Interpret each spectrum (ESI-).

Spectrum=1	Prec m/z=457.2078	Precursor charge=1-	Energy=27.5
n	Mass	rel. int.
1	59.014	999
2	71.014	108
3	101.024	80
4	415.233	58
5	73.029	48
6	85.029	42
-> Ion formula C22H33O10-; adduct and structure open. Confidence 0.99.
Possible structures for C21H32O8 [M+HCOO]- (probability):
  CC(=O)OCC1OC(OC(C)C=CC2C(C)=CC(=O)CC2(C)C)C(O)C(O)C1O 43%
  CC(=O)OC1C(OC(C)C=CC2C(C)=CC(=O)CC2(C)C)OC(CO)C(O)C1O (in silico) 3%
  something else 54%
Peak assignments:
  101.024: C4H5O3-
  85.029: C4H5O2-
  73.029: C3H5O2-
  71.014: C3H3O2-
  59.014: C2H3O2-

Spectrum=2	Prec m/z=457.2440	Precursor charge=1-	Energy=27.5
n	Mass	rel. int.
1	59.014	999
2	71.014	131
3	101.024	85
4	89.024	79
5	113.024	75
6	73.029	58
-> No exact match. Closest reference: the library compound, CC1=CC2C(CC1OC1OC(CO)C(O)C(O)C1O)C(C)CC(=O)C2C(C)C ([M+HCOO]- 443.2287), shifted by +14.0157 (+CH2). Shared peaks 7, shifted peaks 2. So [M+HCOO]- of C22H36O7. Reads as one more CH2 (methylated form or homolog).
Peak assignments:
  113.024: C5H5O3-
  101.024: C4H5O3-
  89.024: C3H5O3-
  73.029: C3H5O2-
  71.014: C3H3O2-
  59.014: C2H3O2-

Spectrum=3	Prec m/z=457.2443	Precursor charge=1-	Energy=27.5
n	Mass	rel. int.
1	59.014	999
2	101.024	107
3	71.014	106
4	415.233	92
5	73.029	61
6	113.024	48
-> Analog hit: a known compound | CC1=CC2C(CC1OC1OC(CO)C(O)C(O)C1O)C(C)CC(=O)C2C(C)C | [M+HCOO]- | delta +14.0157 | +CH2. (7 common, 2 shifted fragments) Likely C22H36O7, observed as [M+HCOO]-. Reads as one more CH2 (methylated form or homolog). The formula is firmer than the structure.
Peak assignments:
  113.024: C5H5O3-
  101.024: C4H5O3-
  73.029: C3H5O2-
  71.014: C3H3O2-
  59.014: C2H3O2-

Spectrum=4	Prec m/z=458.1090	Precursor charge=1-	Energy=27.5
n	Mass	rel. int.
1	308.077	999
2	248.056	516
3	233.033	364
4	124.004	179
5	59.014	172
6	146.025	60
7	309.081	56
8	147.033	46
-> Formula only (level 4): C22H21NO10, [M-H]-.
Peak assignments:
  308.077: C14H14NO7-
  248.056: C12H10NO5-
  233.033: C11H7NO5-•
  59.014: C2H3O2-

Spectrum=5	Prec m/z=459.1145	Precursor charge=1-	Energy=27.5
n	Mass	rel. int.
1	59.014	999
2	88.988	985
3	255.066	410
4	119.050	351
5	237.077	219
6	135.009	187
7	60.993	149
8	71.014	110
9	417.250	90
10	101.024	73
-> Ion formula probably C19H23O13-. Confidence 0.84.
Peak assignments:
  237.077: C12H13O5-
  119.050: C8H7O-
  101.024: C4H5O3-
  88.988: C2HO4-
  71.014: C3H3O2-
  60.993: CHO3-
  59.014: C2H3O2-

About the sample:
Organism listed for the study: Erythrina variegata
Mass spectrometer: Q Exactive
Title: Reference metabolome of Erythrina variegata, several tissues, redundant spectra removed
